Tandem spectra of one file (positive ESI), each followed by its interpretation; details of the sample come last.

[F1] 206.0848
• 56.0499 | 36 C3H6N+
• 57.0339 | 9 C3H5O+
• 61.0110 | 8 C2H5S+
• 102.0549 | 6 C4H8NO2+
• 104.0528 | 100 C4H10NS+
• 112.0757 | 30 C6H10NO+ loss of C2H6O2S
• 133.0319 | 38 C5H9O2S+ loss of C3H7NO
• 150.0583 | 65 C5H12NO2S+ loss of C3H4O
• 158.0810 | 53 C7H12NO3+ loss of CH4S
• 160.0789 | 9 C7H14NOS+ loss of CH2O2
Call: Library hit: CCC(=O)NC(CCSC)C(=O)O; C8H15NO3S; [M+H]+. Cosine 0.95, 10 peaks. Retention 2.1 min.

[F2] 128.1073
• 69.0702 | 16 C5H9+ loss of C2H5NO
• 82.0652 | 10 C5H8N+ loss of C2H6O
• 84.0445 | 13 C4H6NO+ loss of C3H8
• 84.0809 | 4
• 86.0965 | 100 C5H12N+ loss of C2H2O
• 87.0999 | 5
• 97.0077 | 4
• 100.0244 | 4
• 128.1072 | 7 C7H14NO+ precursor
Call: Composition C7H14NO+; not identified further. Retention 2.3 min.
Possible structures for C7H13NO [M+H]+ (probability): 15% N-pent-4-enylacetamide, C=CCCCNC(C)=O; 3% N-[(E)-pent-2-en-2-yl]acetamide, CCC=C(C)NC(C)=O; 82% not listed

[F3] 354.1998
• 70.0654 | 40 C4H8N+
• 72.0810 | 16 C4H10N+
• 84.0809 | 20 C5H10N+
• 86.0965 | 48 C5H12N+
• 120.0809 | 55 C8H10N+
• 128.0320 | 18 C3H7NNaO3+
• 129.1024 | 26 C6H13N2O+
• 177.1025 | 22 C10H13N2O+
• 241.1157 | 49 C9H18N2NaO4+
• 354.1999 | 100 C15H29N3NaO5+ precursor
Call: C15H29N3NaO5+; most likely C15H29N3O5 as [M+Na]+. No structure assigned. Retention 2.5 min.

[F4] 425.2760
• 70.0654 | 100 C4H8N+
• 72.0810 | 24 C4H10N+
• 86.0965 | 85 C5H12N+
• 116.0707 | 37 C5H10NO2+
• 120.0809 | 36 C8H10N+
• 129.1024 | 18 C6H13N2O+
• 136.0760 | 41 C8H10NO+
• 169.1336 | 36 C9H17N2O+
• 183.1495 | 18 C10H19N2O+
• 197.1288 | 37 C10H17N2O2+
Call: C21H37N4O5+; most likely C21H36N4O5 as [M+H]+. No structure assigned. Class: Polypeptides. Retention 2.6 min.
Possible structures for C21H36N4O5 [M+H]+ (probability): 12% CCC(C)C(NC(=O)C1CCCN1C(=O)C(N)C(C)C)C(=O)N1CCCC1C(=O)O (in silico); 88% not listed

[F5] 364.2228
• 70.0654 | 20 C4H8N+
• 72.0810 | 90 C4H10N+
• 86.0965 | 100 C5H12N+
• 120.0810 | 30 C8H10N+
• 166.0864 | 27 C9H12NO2+
• 171.1492 | 65 C9H19N2O+
• 173.1286 | 16 C8H17N2O2+
• 199.1445 | 24 C10H19N2O2+
• 207.1130 | 21 C11H15N2O2+
• 253.1181 | 18 C12H17N2O4+
Call: C19H30N3O4+; most likely C19H29N3O4 as [M+H]+. No structure assigned. Retention 2.6 min.
Possible structures for C19H29N3O4 [M+H]+ (probability): 10% Val-Val-Phe, CC(C)C(N)C(=O)NC(C(=O)NC(Cc1ccccc1)C(=O)O)C(C)C; 90% not listed

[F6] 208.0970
• 120.0809 | 100 C8H10N+ phenylalanine immonium
• 121.0842 | 9
• 162.0912 | 11 C10H12NO+ loss of CH2O2
• 166.0862 | 25 C9H12NO2+ loss of C2H2O
Call: N-acetylphenylalanine, CC(=O)NC(Cc1ccccc1)C(=O)O; C11H13NO3, [M+H]+. No standard was run. Class: Carboxylic acids and derivatives. Retention 2.6 min.
Possible structures for C11H13NO3 [M+H]+ (probability): 91% N-acetylphenylalanine, CC(=O)NC(Cc1ccccc1)C(=O)O; 9% not listed

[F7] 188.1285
• 57.0339 | 5 C3H5O+
• 86.0965 | 100 C5H12N+
• 87.0998 | 5
• 120.0810 | 18 C8H10N+ loss of CH8O3
• 132.1022 | 19 C6H14NO2+ loss of C3H4O
• 142.1228 | 22 C8H16NO+ loss of CH2O2
Call: C9H18NO3+; most likely C9H17NO3 as [M+H]+. No structure assigned. Class: Carboxylic acids and derivatives. Retention 2.7 min.
Possible structures for C9H17NO3 [M+H]+ (probability): 21% 4-methyl-2-(propanoylamino)pentanoic acid, CCC(=O)NC(CC(C)C)C(=O)O; 79% not listed

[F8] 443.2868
• 70.0654 | 38 C4H8N+
• 72.0810 | 16 C4H10N+
• 86.0965 | 100 C5H12N+
• 120.0809 | 14 C8H10N+
• 129.1023 | 12 C6H13N2O+
• 187.1443 | 13 C9H19N2O2+
• 188.0708 | 20 C11H10NO2+
• 197.1288 | 12 C10H17N2O2+
• 215.1388 | 11 C10H19N2O3+
• 229.1545 | 11 C11H21N2O3+
Call: C21H39N4O6+; most likely C21H38N4O6 as [M+H]+. No structure assigned. Retention 2.7 min.

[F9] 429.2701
• 70.0654 | 33 C4H8N+
• 72.0810 | 28 C4H10N+
• 86.0965 | 100 C5H12N+
• 116.0707 | 10 C5H10NO2+
• 120.0809 | 10 C8H10N+
• 129.1025 | 11 C6H13N2O+
• 136.0760 | 23 C8H10NO+
• 159.1130 | 12 C7H15N2O2+
• 173.1287 | 10 C8H17N2O2+
• 235.1440 | 13 C13H19N2O2+
Call: C20H37N4O6+; most likely C20H36N4O6 as [M+H]+. No structure assigned. Retention 2.8 min.

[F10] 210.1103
• 70.0654 | 12 C4H8N+
• 86.0965 | 19 C5H12N+
• 91.8882 | 2
• 98.0601 | 5 C5H8NO+
• 114.0913 | 2 C6H12NO+ loss of C3H5NaO2
• 121.0843 | 4
• 150.0914 | 6 C9H12NO+ loss of H5NaO2
• 168.1021 | 3 C9H14NO2+ loss of H3NaO
• 183.1496 | 3
• 210.1103 | 100 C9H17NNaO3+ precursor
Call: C9H17NNaO3+; most likely C9H17NO3 as [M+Na]+. No structure assigned. Class: Carboxylic acids and derivatives. Another ion of the same compound would help confirm this. Retention 2.8 min.

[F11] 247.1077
• 86.0965 | 15
• 87.0998 | 11
• 130.0654 | 29 C9H8N+ indolylmethyl (quinolinium)
• 146.0602 | 25 C9H8NO+
• 159.0916 | 100 C10H11N2+ tryptophan immonium
• 160.0948 | 11
• 187.0868 | 13 C11H11N2O+ loss of C2H4O2
• 188.0708 | 96 C11H10NO2+ loss of C2H5NO
• 201.1026 | 70 C12H13N2O+ loss of CH2O2
• 205.0974 | 16 C11H13N2O2+ loss of C2H2O
Call: [M+H]+, C13H14N2O3, N(=C(C)O)C(Cc1c[nH]c2ccccc12)C(=O)O, N-Acetyltryptophan [level 2]. (Organic acids and derivatives > Carboxylic acids and derivatives). Retention 2.8 min.

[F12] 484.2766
• 70.0654 | 23 C4H8N+
• 72.0812 | 15 C4H10N+
• 84.0444 | 26 C4H6NO+
• 84.0810 | 15 C5H10N+
• 86.0965 | 100 C5H12N+
• 101.0711 | 31 C4H9N2O+
• 120.0812 | 10 C8H10N+
• 129.1023 | 18 C6H13N2O+
• 197.1290 | 24 C10H17N2O2+
• 242.1495 | 20 C11H20N3O3+
Call: Composition C22H38N5O7+; not identified further. Retention 3.0 min.

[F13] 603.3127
• 70.0654 | 82 C4H8N+
• 72.0810 | 25 C4H10N+
• 86.0965 | 100 C5H12N+
• 120.0809 | 12 C8H10N+
• 129.1023 | 12 C6H13N2O+
• 171.1129 | 15 C8H15N2O2+
• 255.1485 | 21 C16H19N2O+
• 272.1758 | 58 C16H22N3O+
• 300.1701 | 22 C17H22N3O2+
• 302.1494 | 17 C16H20N3O3+
Call: C29H43N6O8+; most likely C29H42N6O8 as [M+H]+. No structure assigned. Retention 3.0 min.

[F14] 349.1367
• 90.9765 | 10
• 91.8887 | 7
• 120.0808 | 9 C8H10N+
• 125.0574 | 11 C5H10NaO2+
• 149.0323 | 95 C5H6N2NaO2+
• 150.0359 | 4
• 223.0932 | 5 C7H15N2O6+
• 286.7726 | 4
• 332.1389 | 6
• 349.1369 | 100 C15H22N2NaO6+ precursor
Call: C15H22N2NaO6+; most likely C15H22N2O6 as [M+Na]+. No structure assigned. Class: Pyrimidine nucleosides. Retention 3.4 min.
Possible structures for C15H22N2O6 [M+Na]+ (probability): 5% Cc1cn(C2CC(OC(=O)C(C)(C)C)C(CO)O2)c(=O)[nH]c1=O (in silico); 5% Cc1cn(C2CC(O)C(COC(=O)C(C)(C)C)O2)c(=O)[nH]c1=O; 4% CCCCC(=O)OC1CC(n2cc(C)c(=O)[nH]c2=O)OC1CO (in silico); 86% not listed

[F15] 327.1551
• 69.0338 | 73 C4H5O+
• 70.0371 | 3
• 81.0336 | 21 C5H5O+
• 99.0441 | 51 C5H7O2+
• 103.0753 | 9 C5H11O2+
• 127.0504 | 100 C5H7N2O2+
• 128.0538 | 6
Call: C15H23N2O6+; most likely C15H22N2O6 as [M+H]+. No structure assigned. Class: Pyrimidine nucleosides. Retention 3.4 min.
Possible structures for C15H22N2O6 [M+H]+ (probability): 12% Cc1cn(C2CC(OC(=O)C(C)(C)C)C(CO)O2)c(=O)[nH]c1=O (in silico); 6% CCCCC(=O)OC1CC(n2cc(C)c(=O)[nH]c2=O)OC1CO (in silico); 82% not listed

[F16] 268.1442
• 80.9481 | 11
• 107.9027 | 6
• 128.9675 | 6
• 136.0620 | 19
• 144.0811 | 18 C10H10N+
• 183.0920 | 6 C12H11N2+ loss of C4H7NO
• 222.0590 | 7
• 251.1179 | 100 C16H15N2O+ loss of NH3
• 252.1216 | 17
• 268.1441 | 78 C16H18N3O+ precursor
Call: Composition C16H18N3O+; not identified further. Retention 3.7 min.

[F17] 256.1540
• 57.0339 | 4
• 59.0496 | 60 C3H7O+
• 84.9595 | 5
• 105.0335 | 48 C7H5O+
• 112.1527 | 4
• 117.0911 | 6 C6H13O2+
• 163.0752 | 100 C10H11O2+ loss of C3H11NO2
• 164.0788 | 12
• 214.9176 | 5
• 228.0849 | 4
Call: C13H22NO4+; most likely C13H18O4 as [M+NH4]+. No structure assigned. Class: Benzene and substituted derivatives. Retention 3.9 min.
Possible structures for C13H18O4 [M+NH4]+ (probability): 13% 1-(2-hydroxypropoxy)propan-2-yl benzoate, CC(O)COCC(C)OC(=O)c1ccccc1; 10% 1-(1-hydroxypropan-2-yloxy)propan-2-yl benzoate, CC(CO)OCC(C)OC(=O)c1ccccc1; 4% 2-(2-hydroxypropoxy)propyl benzoate, CC(O)COC(C)COC(=O)c1ccccc1; 3% 2-(1-hydroxypropan-2-yloxy)propyl benzoate, CC(CO)OC(C)COC(=O)c1ccccc1; 70% not listed

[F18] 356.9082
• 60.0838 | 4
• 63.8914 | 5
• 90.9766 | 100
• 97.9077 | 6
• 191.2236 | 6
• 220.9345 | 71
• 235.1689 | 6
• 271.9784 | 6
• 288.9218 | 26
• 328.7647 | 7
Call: No annotation. Retention 4.2 min.

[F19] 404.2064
• 69.0338 | 12 C4H5O+
• 80.9481 | 7
• 91.8892 | 5
• 93.0701 | 8 C7H9+
• 105.0699 | 100 C8H9+
• 106.0735 | 9
• 121.0649 | 34 C8H9O+
• 122.0684 | 4
• 147.0656 | 6 C6H11O4+
• 387.1808 | 4 C22H27O6+ loss of NH3
Call: C22H30NO6+; most likely C22H26O6 as [M+NH4]+. No structure assigned. Retention 4.4 min.
Possible structures for C22H26O6 [M+NH4]+ (probability): 47% Cc1ccc(C2OC3COC(c4ccc(C)cc4)OC3C(C(O)CO)O2)cc1; 9% Cc1ccc(C2OCC(C(O)C(O)C3COC(c4ccc(C)cc4)O3)O2)cc1; 4% Cc1ccccc1C1OC2COC(c3ccccc3C)OC2C(C(O)CO)O1; 3% Cc1ccc(C2OCC(C3OC(c4ccc(C)cc4)OC3C(O)CO)O2)cc1; 37% not listed

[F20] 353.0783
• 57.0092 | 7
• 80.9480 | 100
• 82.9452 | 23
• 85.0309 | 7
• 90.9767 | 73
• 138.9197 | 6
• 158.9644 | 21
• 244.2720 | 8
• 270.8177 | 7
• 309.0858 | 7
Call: Not annotated. Retention 5.0 min.

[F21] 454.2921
• 51.9081 | 6
• 57.0703 | 7 C4H9+
• 61.8884 | 6
• 62.0605 | 20 C2H8NO+
• 64.0513 | 7
• 90.9766 | 13
• 143.8253 | 9
• 259.0538 | 10
• 313.2737 | 100 C19H37O3+
• 314.2762 | 19
Call: [M+H]+ of LPE 16:0, C21H44NO7P (rule-based lipid annotation). Branching and the place of the chain on the backbone are not determined. Retention 5.2 min.

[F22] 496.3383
• 60.0812 | 5 C3H10N+
• 86.0965 | 21 C5H12N+
• 104.1070 | 97 C5H14NO+
• 105.1104 | 9
• 125.0003 | 8 C2H6O4P+
• 167.9798 | 4
• 184.0736 | 100 C5H15NO4P+
• 185.0769 | 4
• 443.7996 | 4
• 496.3404 | 6 C24H51NO7P+ precursor
Call: [M+H]+ of LPC 16:0, C24H50NO7P (rule-based lipid annotation). Retention 5.2 min.

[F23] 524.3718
• 60.0812 | 9 C3H10N+
• 86.0965 | 19 C5H12N+
• 104.1070 | 87 C5H14NO+
• 105.1104 | 7
• 125.0002 | 5 C2H6O4P+
• 125.0854 | 3
• 184.0736 | 100 C5H15NO4P+
• 283.8536 | 3
• 437.4580 | 5
• 504.9066 | 4
Call: LPC 18:0, C26H54NO7P, [M+H]+; lysophosphatidylcholine by its class-specific fragments. Retention 5.8 min.

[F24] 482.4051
• 57.0704 | 6 C4H9+
• 64.9777 | 6
• 89.0597 | 100
• 133.0861 | 54
• 158.9640 | 5
• 177.1123 | 9
• 283.1748 | 30 C12H27O7+
• 284.1787 | 5
• 310.3492 | 4
• 419.8157 | 4
Call: C25H56NO7+; most likely C25H52O7 as [M+NH4]+. No structure assigned. Class: Organooxygen compounds. Retention 6.2 min.
Possible structures for C25H52O7 [M+NH4]+ (probability): 28% CCCCCCCCCCCCCOCCOCCOCCOCCOCCOCCO; 6% CCCCCCCCCCCC(C)OCCOCCOCCOCCOCCOCCO (in silico); 66% not listed

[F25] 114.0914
• 58.0656 | 9 C3H8N+ loss of C3H4O
• 70.0654 | 44 C4H8N+ loss of C2H4O
• 71.0294 | 13
• 72.0810 | 40 C4H10N+ loss of C2H2O
• 73.0763 | 10
• 74.0967 | 16
• 79.0544 | 6 C6H7+ loss of H2O + NH3
• 83.0605 | 7
• 96.0808 | 18 C6H10N+ loss of H2O
• 114.0915 | 100 C6H12NO+ precursor
Call: Composition C6H12NO+; not identified further. Retention 6.6 min.

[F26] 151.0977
• 88.0043 | 83
• 97.0096 | 36
• 100.0139 | 35
• 109.0762 | 30 C6H9N2+ loss of CH2N2
• 110.0714 | 86 C5H8N3+ loss of C2H3N
• 111.0792 | 75
• 111.0918 | 35 C6H11N2+ loss of CN2
• 112.0871 | 37 C5H10N3+ loss of C2HN
• 115.9643 | 38
• 151.0979 | 100 C7H11N4+ precursor
Call: Composition C7H11N4+; not identified further. Retention 6.9 min.

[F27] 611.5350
• 70.0654 | 48 C4H8N+
• 115.0867 | 100 C5H11N2O+
• 116.0708 | 12 C5H10NO2+
• 116.0903 | 4
• 237.2210 | 5 C16H29O+
• 351.2999 | 12 C21H39N2O2+
• 369.3112 | 7 C21H41N2O3+
• 434.0358 | 4
• 441.0406 | 5
• 464.9872 | 5
Call: C36H71N2O5+; most likely C36H70N2O5 as [M+H]+. No structure assigned. Class: Carboxylic acids and derivatives. Retention 7.0 min.
Possible structures for C36H70N2O5 [M+H]+ (probability): 8% CCCCCCCCCCCCCC(CC(=O)NC(CCCN)C(=O)O)OC(=O)CCCCCCCCCCCC(C)C (in silico); 3% CC(C)CCCCCCCCCCCC(=O)OC(CCCCCCCCCCC(C)C)CC(=O)NC(CCCN)C(=O)O (in silico); 89% not listed

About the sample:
Organism or sample type: Akkermansia muciniphila
MS platform: Q Exactive
Preparation in this study: Bacterial cultures extracted from growth medium, analysed by untargeted LC-MS/MS on a Q Exactive.
Treatment: no bile acids (control)
Material: bacterial culture
Strain: G000020225 | Akkermansia muciniphila ATCC BAA-835
Time: 72 h
Study: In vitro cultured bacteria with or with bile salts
